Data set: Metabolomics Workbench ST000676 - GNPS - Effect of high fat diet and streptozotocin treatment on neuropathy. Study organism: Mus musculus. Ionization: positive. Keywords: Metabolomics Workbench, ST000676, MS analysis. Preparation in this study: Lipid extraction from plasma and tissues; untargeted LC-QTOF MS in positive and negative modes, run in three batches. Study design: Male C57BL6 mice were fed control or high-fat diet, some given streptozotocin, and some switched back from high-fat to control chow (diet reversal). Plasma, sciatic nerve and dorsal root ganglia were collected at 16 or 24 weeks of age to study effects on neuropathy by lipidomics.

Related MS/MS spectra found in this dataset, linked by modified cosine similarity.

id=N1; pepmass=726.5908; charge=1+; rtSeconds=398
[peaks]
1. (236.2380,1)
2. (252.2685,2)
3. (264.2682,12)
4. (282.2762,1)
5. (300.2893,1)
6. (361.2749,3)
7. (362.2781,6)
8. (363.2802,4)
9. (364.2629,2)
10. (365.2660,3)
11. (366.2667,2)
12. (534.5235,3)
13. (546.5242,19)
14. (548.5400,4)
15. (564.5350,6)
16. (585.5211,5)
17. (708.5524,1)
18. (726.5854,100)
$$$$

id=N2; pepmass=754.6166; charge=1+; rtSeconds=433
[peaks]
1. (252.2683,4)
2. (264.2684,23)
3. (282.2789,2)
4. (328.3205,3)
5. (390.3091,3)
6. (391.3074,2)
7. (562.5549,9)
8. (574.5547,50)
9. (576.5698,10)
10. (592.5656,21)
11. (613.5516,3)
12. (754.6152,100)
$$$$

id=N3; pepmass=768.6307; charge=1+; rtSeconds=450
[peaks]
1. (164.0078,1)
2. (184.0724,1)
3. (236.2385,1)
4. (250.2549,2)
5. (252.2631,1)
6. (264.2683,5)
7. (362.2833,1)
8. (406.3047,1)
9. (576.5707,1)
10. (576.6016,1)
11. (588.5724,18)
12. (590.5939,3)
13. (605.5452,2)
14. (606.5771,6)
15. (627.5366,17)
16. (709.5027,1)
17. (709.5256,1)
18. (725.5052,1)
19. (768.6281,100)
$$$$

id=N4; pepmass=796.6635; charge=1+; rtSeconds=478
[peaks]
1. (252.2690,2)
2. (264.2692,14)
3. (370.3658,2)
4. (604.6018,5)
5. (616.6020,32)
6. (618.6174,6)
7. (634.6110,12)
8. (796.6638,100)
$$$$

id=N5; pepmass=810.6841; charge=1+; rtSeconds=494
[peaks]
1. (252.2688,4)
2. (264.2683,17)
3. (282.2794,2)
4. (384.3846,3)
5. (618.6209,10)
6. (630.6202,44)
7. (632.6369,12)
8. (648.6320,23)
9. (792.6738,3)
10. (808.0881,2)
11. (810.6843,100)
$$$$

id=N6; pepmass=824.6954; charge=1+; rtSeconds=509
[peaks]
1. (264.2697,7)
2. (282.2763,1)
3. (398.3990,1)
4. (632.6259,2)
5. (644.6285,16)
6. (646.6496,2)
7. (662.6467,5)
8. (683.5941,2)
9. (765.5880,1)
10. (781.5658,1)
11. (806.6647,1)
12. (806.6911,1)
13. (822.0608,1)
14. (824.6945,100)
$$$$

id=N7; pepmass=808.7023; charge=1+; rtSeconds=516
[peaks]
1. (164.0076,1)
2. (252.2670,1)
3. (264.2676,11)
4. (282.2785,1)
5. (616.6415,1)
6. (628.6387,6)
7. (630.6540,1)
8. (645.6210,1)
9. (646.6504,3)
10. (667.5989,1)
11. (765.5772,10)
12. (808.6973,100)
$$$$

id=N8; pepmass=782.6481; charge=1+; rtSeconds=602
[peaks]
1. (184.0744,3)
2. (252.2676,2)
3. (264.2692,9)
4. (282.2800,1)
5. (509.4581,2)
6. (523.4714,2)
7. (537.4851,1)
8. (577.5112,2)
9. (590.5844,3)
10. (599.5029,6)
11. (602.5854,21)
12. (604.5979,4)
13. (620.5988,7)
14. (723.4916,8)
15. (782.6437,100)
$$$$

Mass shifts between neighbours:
N5 - N2: 56.0674 (+C4H8)
N2 - N1: 28.0259 (+C2H4)
N6 - N2: 70.0788 (+C5H10)
N8 - N2: 28.0314 (+C2H4)
N5 - N4: 14.0206 (+CH2)
N6 - N7: 15.9932 (+O)
N6 - N3: 56.0648 (+C4H8)

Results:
N2: Level 3: HexCer 18:1;O2/20:1 | C44H83NO8 | [M+H]+.
N5: Fragments are those of a hexosylceramide. Mass fits HexCer 18:1;O2/24:1, C48H91NO8, as [M+H]+.
N1: Head-group and chain ions give hexosylceramide: HexCer 18:1;O2/18:1, C42H79NO8, [M+H]+.
N6: Lipid: HexCer 18:1;O2/25:1 (C49H93NO8, [M+H]+). Double-bond positions are not determined.
N8: Fragments are those of a hexosylceramide. Mass fits HexCer 18:1;O2/22:1, C46H87NO8, as [M+H]+.
N4: Fragments are those of a hexosylceramide. Mass fits HexCer 18:1;O2/23:1, C47H89NO8, as [M+H]+.
N7: C49H94NO7+; most likely C49H95NO8 as [M+H-H2O]+. No structure assigned.
N3: hexosylceramide; HexCer 39:2;O2; C45H85NO8; [M+H]+.
